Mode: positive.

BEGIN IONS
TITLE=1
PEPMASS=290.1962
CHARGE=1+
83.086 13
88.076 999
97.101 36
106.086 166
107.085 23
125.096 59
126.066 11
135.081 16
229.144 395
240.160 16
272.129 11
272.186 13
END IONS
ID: C14H28NO5+; most likely C14H27NO5 as [M+H]+. No structure assigned. Retention time: 5.2 min.
Chance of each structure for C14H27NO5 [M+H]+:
  O=C(O)CCCCCCCCC(=O)OCCNCCO (in silico) (11%)
  other (89%)
Assigned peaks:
  229.144 C12H21O4+
  125.096 C8H13O+
  106.086 C4H12NO2+
  88.076 C4H10NO+

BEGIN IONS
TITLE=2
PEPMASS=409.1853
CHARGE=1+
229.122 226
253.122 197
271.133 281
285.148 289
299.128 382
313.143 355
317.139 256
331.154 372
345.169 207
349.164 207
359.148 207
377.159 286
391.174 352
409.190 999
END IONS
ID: Unknown. Retention time: 7.7 min.

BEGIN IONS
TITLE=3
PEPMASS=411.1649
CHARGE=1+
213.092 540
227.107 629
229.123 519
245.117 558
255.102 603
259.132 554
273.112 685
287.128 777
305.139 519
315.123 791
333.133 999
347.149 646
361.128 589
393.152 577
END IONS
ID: No annotation. Retention time: 5.9 min.

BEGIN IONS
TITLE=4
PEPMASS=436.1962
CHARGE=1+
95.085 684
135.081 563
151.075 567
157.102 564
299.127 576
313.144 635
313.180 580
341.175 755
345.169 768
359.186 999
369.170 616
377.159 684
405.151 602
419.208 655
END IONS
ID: C22H30NO8+; most likely C22H26O8 as [M+NH4]+. No structure assigned. Retention time: 7.9 min.
Chance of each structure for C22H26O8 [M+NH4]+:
  CC(=O)OC1CC(C(=O)O)C2(C)CCC3C(=O)OC(c4ccoc4)CC3(C)C2C1=O (19%)
  other (81%)
Assigned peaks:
  377.159 C20H25O7+
  359.186 C21H27O5+
  345.169 C20H25O5+
  341.175 C21H25O4+
  313.180 C20H25O3+
  313.144 C19H21O4+
  299.127 C18H19O4+
  157.102 C12H13+
  151.075 C9H11O2+
  135.081 C9H11O+
  95.085 C7H11+

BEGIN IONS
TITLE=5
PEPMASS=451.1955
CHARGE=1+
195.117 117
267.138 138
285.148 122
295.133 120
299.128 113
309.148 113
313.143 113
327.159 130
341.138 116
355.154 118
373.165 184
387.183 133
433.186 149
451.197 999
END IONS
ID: C23H31O9+; most likely C23H30O9 as [M+H]+. No structure assigned. Retention time: 7.1 min.
Assigned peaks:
  451.197 precursor
  433.186 C23H29O8+
  373.165 C21H25O6+
  355.154 C21H23O5+
  341.138 C20H21O5+
  327.159 C20H23O4+
  313.143 C19H21O4+
  309.148 C20H21O3+
  299.128 C18H19O4+
  285.148 C18H21O3+
  267.138 C18H19O2+
  195.117 C15H15+

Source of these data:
Source given for the study: environmental samples
MS platform: Q Exactive
Study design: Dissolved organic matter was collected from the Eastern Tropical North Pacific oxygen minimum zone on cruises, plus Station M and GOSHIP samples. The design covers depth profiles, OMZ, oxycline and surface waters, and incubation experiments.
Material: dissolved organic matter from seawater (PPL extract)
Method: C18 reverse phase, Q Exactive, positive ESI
Extract: solid phase extraction (PPL), methanol
Project: Lab ETNP 2017 and 2018
